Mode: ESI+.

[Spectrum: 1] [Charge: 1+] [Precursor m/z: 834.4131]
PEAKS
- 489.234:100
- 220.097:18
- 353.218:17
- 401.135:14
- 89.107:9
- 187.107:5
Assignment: Unknown. RT 4.3 min.

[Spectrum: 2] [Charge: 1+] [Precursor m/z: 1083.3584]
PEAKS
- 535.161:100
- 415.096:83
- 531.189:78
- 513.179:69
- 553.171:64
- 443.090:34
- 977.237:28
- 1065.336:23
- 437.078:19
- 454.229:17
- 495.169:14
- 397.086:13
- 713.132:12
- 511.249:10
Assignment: No annotation. RT 4.4 min.

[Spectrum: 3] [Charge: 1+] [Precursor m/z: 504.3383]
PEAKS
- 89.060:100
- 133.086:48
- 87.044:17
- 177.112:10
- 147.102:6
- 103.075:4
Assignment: C22H50NO11+; most likely C22H46O11 as [M+NH4]+. No structure assigned. RT 4.5 min.
Chance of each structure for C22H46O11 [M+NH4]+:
CCOCCOCCOCCOCCOCCOCCOCCOCCOCCOCCO, p=61%
OCCOCCOCCOCCOCCCCOCCOCCOCCOCCOCCO, p=3%
none of these, p=36%
Fragment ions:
177.112 C8H17O4+
147.102 C7H15O3+
103.075 C5H11O2+
89.060 C4H9O2+
87.044 C4H7O2+

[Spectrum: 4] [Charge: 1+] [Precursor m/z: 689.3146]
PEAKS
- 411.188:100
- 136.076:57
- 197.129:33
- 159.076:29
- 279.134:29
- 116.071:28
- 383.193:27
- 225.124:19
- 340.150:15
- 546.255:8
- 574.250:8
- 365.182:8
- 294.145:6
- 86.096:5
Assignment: C32H45N6O11+; most likely C32H44N6O11 as [M+H]+. No structure assigned. Likely class: Polypeptides. RT 4.3 min.
Fragment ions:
574.250 C27H36N5O9+
546.255 C26H36N5O8+
340.150 C15H22N3O6+
294.145 C14H20N3O4+
225.124 C11H17N2O3+
197.129 C10H17N2O2+
159.076 C6H11N2O3+
136.076 C8H10NO+
116.071 C5H10NO2+
86.096 C5H12N+

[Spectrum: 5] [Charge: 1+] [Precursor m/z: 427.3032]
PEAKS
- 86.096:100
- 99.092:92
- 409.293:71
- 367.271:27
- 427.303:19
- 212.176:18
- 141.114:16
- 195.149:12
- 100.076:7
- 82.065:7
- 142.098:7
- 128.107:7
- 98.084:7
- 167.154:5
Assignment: Putatively leupeptin (C20H38N6O4, [M+H]+): CC(=O)NC(CC(C)C)C(=O)NC(CC(C)C)C(=O)NC(C=O)CCCN=C(N)N Stereochemistry is not determined. RT 4.5 min.
Fragment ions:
427.303 precursor
409.293 C20H37N6O3+ (loss of H2O)
367.271 C19H35N4O3+ (loss of CH4N2O)
212.176 C11H22N3O+
195.149 C11H19N2O+
167.154 C10H19N2+
142.098 C6H12N3O+
141.114 C6H13N4+
128.107 C7H14NO+
100.076 C5H10NO+
99.092 C5H11N2+
86.096 C5H12N+
82.065 C5H8N+

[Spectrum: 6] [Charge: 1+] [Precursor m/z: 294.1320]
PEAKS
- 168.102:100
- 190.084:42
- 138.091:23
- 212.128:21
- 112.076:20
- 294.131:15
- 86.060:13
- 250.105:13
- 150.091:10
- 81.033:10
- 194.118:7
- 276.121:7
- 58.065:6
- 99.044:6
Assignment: Ion formula C13H21NNaO5+; adduct and structure open. This ion alone may not settle the call. RT 5.0 min.
Fragment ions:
294.131 precursor
276.121 C13H19NNaO4+ (loss of H2O)
250.105 C11H17NNaO4+ (loss of C2H4O)
212.128 C11H18NO3+ (loss of C2H3NaO2)
194.118 C11H16NO2+
190.084 C9H13NNaO2+
168.102 C9H14NO2+
150.091 C9H12NO+
138.091 C8H12NO+
112.076 C6H10NO+
99.044 C5H7O2+
86.060 C4H8NO+
81.033 C5H5O+
58.065 C3H8N+

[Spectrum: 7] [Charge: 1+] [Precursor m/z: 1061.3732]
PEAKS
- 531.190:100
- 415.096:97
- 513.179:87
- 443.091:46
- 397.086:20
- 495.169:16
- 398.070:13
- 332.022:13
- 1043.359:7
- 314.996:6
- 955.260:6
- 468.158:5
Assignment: Unknown. RT 4.4 min.

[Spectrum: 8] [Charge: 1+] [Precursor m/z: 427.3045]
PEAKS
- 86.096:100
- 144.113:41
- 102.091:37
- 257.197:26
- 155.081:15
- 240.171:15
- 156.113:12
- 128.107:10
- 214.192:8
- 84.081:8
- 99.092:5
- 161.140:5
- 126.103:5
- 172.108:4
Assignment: C20H39N6O4+; most likely C20H38N6O4 as [M+H]+. No structure assigned. RT 4.2 min.
Fragment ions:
257.197 C12H25N4O2+
240.171 C12H22N3O2+
214.192 C11H24N3O+
172.108 C7H14N3O2+
161.140 C6H17N4O+
156.113 C7H14N3O+
155.081 C7H11N2O2+
144.113 C6H14N3O+
128.107 C7H14NO+
126.103 C6H12N3+
102.091 C5H12NO+
99.092 C5H11N2+
86.096 C5H12N+
84.081 C5H10N+

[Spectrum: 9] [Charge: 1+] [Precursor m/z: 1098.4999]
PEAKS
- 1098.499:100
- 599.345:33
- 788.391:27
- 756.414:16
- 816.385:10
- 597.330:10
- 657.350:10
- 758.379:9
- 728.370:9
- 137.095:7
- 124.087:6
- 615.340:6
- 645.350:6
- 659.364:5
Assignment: Unknown. RT 5.1 min.

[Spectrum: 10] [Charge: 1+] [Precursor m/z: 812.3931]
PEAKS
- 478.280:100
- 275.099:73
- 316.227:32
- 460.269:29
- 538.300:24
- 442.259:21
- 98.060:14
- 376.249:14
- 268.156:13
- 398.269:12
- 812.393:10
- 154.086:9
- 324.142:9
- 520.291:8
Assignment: No confident match or formula. RT 4.4 min.

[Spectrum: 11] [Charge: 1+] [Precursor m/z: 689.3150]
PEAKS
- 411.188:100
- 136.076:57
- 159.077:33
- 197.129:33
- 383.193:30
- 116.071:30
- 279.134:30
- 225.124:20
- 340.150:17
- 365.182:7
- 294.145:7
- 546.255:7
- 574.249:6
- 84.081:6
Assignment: C32H45N6O11+; most likely C32H44N6O11 as [M+H]+. No structure assigned. Likely class: Polypeptides. RT 4.2 min.
Fragment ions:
574.249 C27H36N5O9+
546.255 C26H36N5O8+
340.150 C15H22N3O6+
294.145 C14H20N3O4+
225.124 C11H17N2O3+
197.129 C10H17N2O2+
159.077 C6H11N2O3+
136.076 C8H10NO+
116.071 C5H10NO2+
84.081 C5H10N+

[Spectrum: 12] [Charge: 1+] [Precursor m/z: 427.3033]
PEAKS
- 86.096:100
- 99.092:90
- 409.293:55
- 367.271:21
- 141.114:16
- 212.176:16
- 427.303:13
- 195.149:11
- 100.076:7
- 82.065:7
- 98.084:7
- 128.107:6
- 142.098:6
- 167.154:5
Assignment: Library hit: leupeptin; C20H38N6O4; [M+H]+; CC(=O)NC(CC(C)C)C(=O)NC(CC(C)C)C(=O)NC(C=O)CCCN=C(N)N. Regioisomers cannot be ruled out by MS2. RT 4.7 min.
Fragment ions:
427.303 precursor
409.293 C20H37N6O3+ (loss of H2O)
367.271 C19H35N4O3+ (loss of CH4N2O)
212.176 C11H22N3O+
195.149 C11H19N2O+
167.154 C10H19N2+
142.098 C6H12N3O+
141.114 C6H13N4+
128.107 C7H14NO+
100.076 C5H10NO+
99.092 C5H11N2+
86.096 C5H12N+
82.065 C5H8N+

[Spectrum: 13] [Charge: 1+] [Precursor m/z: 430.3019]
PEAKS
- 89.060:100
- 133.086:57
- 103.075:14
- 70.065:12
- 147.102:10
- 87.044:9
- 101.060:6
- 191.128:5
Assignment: C19H44NO9+; most likely C19H40O9 as [M+NH4]+. No structure assigned. Likely class: Organooxygen compounds. RT 4.7 min.
Fragment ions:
191.128 C9H19O4+
147.102 C7H15O3+
103.075 C5H11O2+
101.060 C5H9O2+
89.060 C4H9O2+
87.044 C4H7O2+

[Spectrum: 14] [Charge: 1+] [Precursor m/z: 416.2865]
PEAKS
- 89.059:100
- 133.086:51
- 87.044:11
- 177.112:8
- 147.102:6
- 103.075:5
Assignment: C18H42NO9+; most likely C18H38O9 as [M+NH4]+. No structure assigned. RT 4.2 min.
Chance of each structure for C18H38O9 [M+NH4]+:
CC(O)COC(C)COCCOCCOCCOCCOCCOCCO (in silico), p=13%
COCCOCCOCCOCCOCCOCCOCCOCCCO, p=5%
COCCOCCOCCOCCOCCOCCOCCOCCOC, p=5%
CC(CO)OCC(C)OCCOCCOCCOCCOCCOCCO (in silico), p=3%
none of these, p=74%
Fragment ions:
177.112 C8H17O4+
147.102 C7H15O3+
103.075 C5H11O2+
89.059 C4H9O2+
87.044 C4H7O2+

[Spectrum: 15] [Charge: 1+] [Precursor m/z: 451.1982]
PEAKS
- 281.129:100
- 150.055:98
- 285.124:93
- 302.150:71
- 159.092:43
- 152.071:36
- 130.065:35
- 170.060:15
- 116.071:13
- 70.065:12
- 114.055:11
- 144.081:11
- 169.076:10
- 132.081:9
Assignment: C24H27N4O5+; most likely C24H26N4O5 as [M+H]+. No structure assigned. RT 4.3 min.
Fragment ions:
302.150 C16H20N3O3+
285.124 C16H17N2O3+
281.129 C17H17N2O2+
170.060 C11H8NO+
169.076 C11H9N2+
159.092 C10H11N2+
152.071 C8H10NO2+
150.055 C8H8NO2+
144.081 C10H10N+
132.081 C9H10N+
130.065 C9H8N+
116.071 C5H10NO2+
114.055 C5H8NO2+
70.065 C4H8N+

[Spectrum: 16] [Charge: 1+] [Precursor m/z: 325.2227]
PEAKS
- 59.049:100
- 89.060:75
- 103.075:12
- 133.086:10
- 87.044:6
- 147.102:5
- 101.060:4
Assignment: C15H33O7+; most likely C15H32O7 as [M+H]+. No structure assigned. Likely class: Organooxygen compounds. RT 4.3 min.
Chance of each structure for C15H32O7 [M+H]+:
OCCCOCCCOCCCOCCOCCOCCO (in silico), p=6%
CCOCCOCCOCCOCCOCCOCCOC, p=5%
COCCOCCCOCCOCCOCCOCCOC (in silico), p=3%
none of these, p=86%
Fragment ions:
147.102 C7H15O3+
103.075 C5H11O2+
101.060 C5H9O2+
89.060 C4H9O2+
87.044 C4H7O2+
59.049 C3H7O+

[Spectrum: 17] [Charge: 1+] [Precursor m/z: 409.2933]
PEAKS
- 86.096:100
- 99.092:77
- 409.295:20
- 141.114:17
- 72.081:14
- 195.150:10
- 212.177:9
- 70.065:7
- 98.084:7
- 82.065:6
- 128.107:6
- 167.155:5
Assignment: Level 3: related to the [M+H]+ ion of leupeptin, CC(=O)NC(CC(C)C)C(=O)NC(CC(C)C)C(=O)NC(C=O)CCCN=C(N)N, with -H2O (-18.0106 Da). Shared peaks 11, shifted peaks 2. Ion formula C20H37N6O3+. Likely change: water lost: an anhydro form, or an in-source dehydration ion of the same compound. The link is tentative. RT 4.2 min.
Fragment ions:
409.295 precursor
195.150 C11H19N2O+
167.155 C10H19N2+
141.114 C6H13N4+
128.107 C7H14NO+
99.092 C5H11N2+
86.096 C5H12N+
82.065 C5H8N+

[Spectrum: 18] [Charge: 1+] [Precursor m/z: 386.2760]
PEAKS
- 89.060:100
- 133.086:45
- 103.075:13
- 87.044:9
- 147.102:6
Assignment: C17H40NO8+; most likely C17H36O8 as [M+NH4]+. No structure assigned. RT 4.5 min.
Fragment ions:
147.102 C7H15O3+
103.075 C5H11O2+
89.060 C4H9O2+
87.044 C4H7O2+

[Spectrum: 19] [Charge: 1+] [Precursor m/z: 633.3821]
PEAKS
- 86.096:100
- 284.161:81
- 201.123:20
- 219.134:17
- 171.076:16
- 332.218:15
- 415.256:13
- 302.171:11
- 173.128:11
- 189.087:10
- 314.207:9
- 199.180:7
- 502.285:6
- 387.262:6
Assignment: C28H53N6O10+; most likely C28H52N6O10 as [M+H]+. No structure assigned. RT 5.1 min.
Fragment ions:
415.256 C19H35N4O6+
332.218 C15H30N3O5+
314.207 C15H28N3O4+
302.171 C13H24N3O5+
284.161 C13H22N3O4+
219.134 C9H19N2O4+
201.123 C9H17N2O3+
199.180 C11H23N2O+
189.087 C7H13N2O4+
173.128 C8H17N2O2+
171.076 C7H11N2O3+
86.096 C5H12N+

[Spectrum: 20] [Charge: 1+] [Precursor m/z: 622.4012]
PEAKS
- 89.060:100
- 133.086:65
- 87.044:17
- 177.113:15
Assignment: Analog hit: dodecaethylene glycol | OCCOCCOCCOCCOCCOCCOCCOCCOCCOCCOCCOCCO | [M+NH4]+ | delta +58.0419 | +C3H6O. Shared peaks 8, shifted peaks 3. Ion C27H60NO14+, neutral C27H56O14. Treat the relationship as a lead only. RT 4.7 min.
Fragment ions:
177.113 C8H17O4+
89.060 C4H9O2+
87.044 C4H7O2+

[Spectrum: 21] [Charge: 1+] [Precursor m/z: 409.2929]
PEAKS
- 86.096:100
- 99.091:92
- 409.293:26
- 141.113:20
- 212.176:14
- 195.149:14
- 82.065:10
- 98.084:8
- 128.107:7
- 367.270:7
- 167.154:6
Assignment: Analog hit: leupeptin | CC(=O)NC(CC(C)C)C(=O)NC(CC(C)C)C(=O)NC(C=O)CCCN=C(N)N | [M+H]+ | delta -18.0106 | -H2O. 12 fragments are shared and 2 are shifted. Ion formula C20H37N6O3+. Suggests water lost: an anhydro form, or an in-source dehydration ion of the same compound. RT 4.5 min.
Fragment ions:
409.293 precursor
367.270 C19H35N4O3+ (loss of CH2N2)
212.176 C11H22N3O+
195.149 C11H19N2O+
167.154 C10H19N2+
141.113 C6H13N4+
128.107 C7H14NO+
99.091 C5H11N2+
86.096 C5H12N+
82.065 C5H8N+

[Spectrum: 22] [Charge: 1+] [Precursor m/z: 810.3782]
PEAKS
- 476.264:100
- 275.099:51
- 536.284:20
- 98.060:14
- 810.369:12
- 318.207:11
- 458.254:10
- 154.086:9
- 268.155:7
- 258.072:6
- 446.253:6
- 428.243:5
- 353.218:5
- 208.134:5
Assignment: No annotation. RT 4.6 min.

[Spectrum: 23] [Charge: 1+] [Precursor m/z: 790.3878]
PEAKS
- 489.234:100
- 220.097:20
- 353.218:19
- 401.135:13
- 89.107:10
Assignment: Not annotated. RT 4.4 min.

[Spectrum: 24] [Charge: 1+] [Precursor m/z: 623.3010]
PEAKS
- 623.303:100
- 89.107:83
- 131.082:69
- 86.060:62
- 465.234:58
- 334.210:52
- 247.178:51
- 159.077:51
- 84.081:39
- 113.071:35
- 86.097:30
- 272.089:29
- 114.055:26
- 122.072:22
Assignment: C23H43N8O12+; most likely C23H42N8O12 as [M+H]+. No structure assigned. RT 4.3 min.
Chance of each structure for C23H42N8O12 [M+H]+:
Malleobactin X, NCCCCNC(=O)C(CCCN(O)C=O)NC(=O)C(CO)NC(=O)C(NC(=O)C(N)CCCN(O)C=O)C(O)C(=O)O, p=18%
Malleobactin B, NCCCCNC(=O)C(CCCN(O)C=O)NC(=O)C(CO)NC(=O)C(NC(=O)C(CCCNO)NC=O)C(O)C(=O)O, p=15%
none of these, p=67%
Fragment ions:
623.303 precursor
272.089 C11H10N7O2+
159.077 C6H11N2O3+
131.082 C5H11N2O2+
122.072 C6H8N3+
114.055 C5H8NO2+
113.071 C5H9N2O+
89.107 C4H13N2+
86.097 C5H12N+
86.060 C4H8NO+
84.081 C5H10N+

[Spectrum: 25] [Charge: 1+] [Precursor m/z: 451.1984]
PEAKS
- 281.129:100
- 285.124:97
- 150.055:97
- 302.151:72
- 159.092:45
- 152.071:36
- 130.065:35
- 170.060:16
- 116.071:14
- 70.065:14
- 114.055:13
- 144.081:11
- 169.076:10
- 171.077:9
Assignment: C24H27N4O5+; most likely C24H26N4O5 as [M+H]+. No structure assigned. RT 4.5 min.
Fragment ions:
302.151 C16H20N3O3+
285.124 C16H17N2O3+
281.129 C17H17N2O2+
171.077 C7H11N2O3+
170.060 C11H8NO+
169.076 C11H9N2+
159.092 C10H11N2+
152.071 C8H10NO2+
150.055 C8H8NO2+
144.081 C10H10N+
130.065 C9H8N+
116.071 C5H10NO2+
114.055 C5H8NO2+
70.065 C4H8N+

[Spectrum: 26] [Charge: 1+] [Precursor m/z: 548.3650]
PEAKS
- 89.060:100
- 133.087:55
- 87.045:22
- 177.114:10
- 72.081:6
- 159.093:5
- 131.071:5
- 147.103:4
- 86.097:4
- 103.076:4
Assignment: C24H54NO12+; most likely C24H50O12 as [M+NH4]+. No structure assigned. RT 4.7 min.
Chance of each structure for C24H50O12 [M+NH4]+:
CCOCCOCCOCCOCCOCCOCCOCCOCCOCCOCCOCCO (in silico), p=13%
none of these, p=87%
Fragment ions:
131.071 C6H11O3+
103.076 C5H11O2+
89.060 C4H9O2+
87.045 C4H7O2+

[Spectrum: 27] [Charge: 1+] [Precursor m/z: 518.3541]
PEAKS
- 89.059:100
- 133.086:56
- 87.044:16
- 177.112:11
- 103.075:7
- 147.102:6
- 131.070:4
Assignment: C23H52NO11+; most likely C23H48O11 as [M+NH4]+. No structure assigned. RT 5.0 min.
Fragment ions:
177.112 C8H17O4+
147.102 C7H15O3+
131.070 C6H11O3+
103.075 C5H11O2+
89.059 C4H9O2+
87.044 C4H7O2+

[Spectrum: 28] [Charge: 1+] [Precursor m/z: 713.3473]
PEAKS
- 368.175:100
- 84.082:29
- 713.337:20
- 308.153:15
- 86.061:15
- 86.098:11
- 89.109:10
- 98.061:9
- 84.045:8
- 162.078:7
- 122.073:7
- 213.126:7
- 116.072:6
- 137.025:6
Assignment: No confident match or formula. RT 4.3 min.

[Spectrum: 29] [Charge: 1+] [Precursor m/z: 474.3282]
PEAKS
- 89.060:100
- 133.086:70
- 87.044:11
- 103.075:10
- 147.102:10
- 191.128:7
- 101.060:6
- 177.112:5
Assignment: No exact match. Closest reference: undecaethylene glycol, OCCOCCOCCOCCOCCOCCOCCOCCOCCOCCOCCO ([M+NH4]+ 520.3328), shifted by -46.0055 (-CH2O2). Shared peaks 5, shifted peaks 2. Likely C21H44O10, observed as [M+NH4]+. The formula is firmer than the structure. RT 4.9 min.
Fragment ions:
177.112 C8H17O4+
89.060 C4H9O2+
87.044 C4H7O2+

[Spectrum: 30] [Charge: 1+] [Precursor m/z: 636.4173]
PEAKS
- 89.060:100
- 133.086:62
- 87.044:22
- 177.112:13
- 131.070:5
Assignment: C28H62NO14+; most likely C28H58O14 as [M+NH4]+. No structure assigned. Likely class: Organooxygen compounds. RT 5.0 min.
Chance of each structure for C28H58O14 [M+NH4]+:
CCOCCOCCOCCOCCOCCOCCOCCOCCOCCOCCOCCOCCOCCO, p=19%
OCCOCCOCCOCCOCCOCCOCCCCOCCOCCOCCOCCOCCOCCO (in silico), p=13%
none of these, p=68%
Fragment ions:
177.112 C8H17O4+
131.070 C6H11O3+
89.060 C4H9O2+
87.044 C4H7O2+

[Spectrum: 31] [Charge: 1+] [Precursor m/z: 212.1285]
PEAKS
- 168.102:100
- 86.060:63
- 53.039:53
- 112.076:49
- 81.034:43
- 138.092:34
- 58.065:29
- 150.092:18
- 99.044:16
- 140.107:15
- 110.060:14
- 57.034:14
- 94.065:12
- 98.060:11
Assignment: Ion formula C11H18NO3+; adduct and structure open. RT 4.9 min.
Fragment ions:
168.102 C9H14NO2+ (loss of C2H4O)
150.092 C9H12NO+ (loss of C2H6O2)
140.107 C8H14NO+ (loss of C3H4O2)
138.092 C8H12NO+ (loss of C3H6O2)
112.076 C6H10NO+
110.060 C6H8NO+
99.044 C5H7O2+
98.060 C5H8NO+
94.065 C6H8N+
86.060 C4H8NO+
81.034 C5H5O+
58.065 C3H8N+
57.034 C3H5O+
53.039 C4H5+

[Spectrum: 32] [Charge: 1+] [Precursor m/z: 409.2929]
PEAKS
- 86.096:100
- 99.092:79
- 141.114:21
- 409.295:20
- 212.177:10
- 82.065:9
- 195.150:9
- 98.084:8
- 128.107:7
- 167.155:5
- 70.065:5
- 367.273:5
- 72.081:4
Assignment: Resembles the [M+H]+ spectrum of leupeptin (CC(=O)NC(CC(C)C)C(=O)NC(CC(C)C)C(=O)NC(C=O)CCCN=C(N)N, m/z 427.3027); the precursor differs by -H2O. (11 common, 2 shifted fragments) Ion formula C20H37N6O3+. Suggests water lost: an anhydro form, or an in-source dehydration ion of the same compound. The link is tentative. RT 4.7 min.
Fragment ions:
409.295 precursor
212.177 C11H22N3O+
195.150 C11H19N2O+
167.155 C10H19N2+
141.114 C6H13N4+
128.107 C7H14NO+
99.092 C5H11N2+
86.096 C5H12N+
82.065 C5H8N+

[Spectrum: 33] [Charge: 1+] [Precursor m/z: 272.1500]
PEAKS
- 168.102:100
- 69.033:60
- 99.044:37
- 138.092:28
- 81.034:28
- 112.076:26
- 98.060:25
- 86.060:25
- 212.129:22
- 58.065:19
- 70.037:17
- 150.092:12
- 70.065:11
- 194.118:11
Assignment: Ion formula C13H22NO5+; adduct and structure open. RT 5.1 min.
Fragment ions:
212.129 C11H18NO3+ (loss of C2H4O2)
194.118 C11H16NO2+ (loss of C2H6O3)
168.102 C9H14NO2+
150.092 C9H12NO+
138.092 C8H12NO+
112.076 C6H10NO+
99.044 C5H7O2+
98.060 C5H8NO+
86.060 C4H8NO+
81.034 C5H5O+
70.065 C4H8N+
69.033 C4H5O+
58.065 C3H8N+

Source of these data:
Source: Burkholderia
Instrument: Orbitrap ID-X
Study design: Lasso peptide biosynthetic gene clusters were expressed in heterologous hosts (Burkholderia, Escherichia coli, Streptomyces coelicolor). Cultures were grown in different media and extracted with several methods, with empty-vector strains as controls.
Method: Orbitrap ID-X LC-MS/MS
Extract: XAD resin
Data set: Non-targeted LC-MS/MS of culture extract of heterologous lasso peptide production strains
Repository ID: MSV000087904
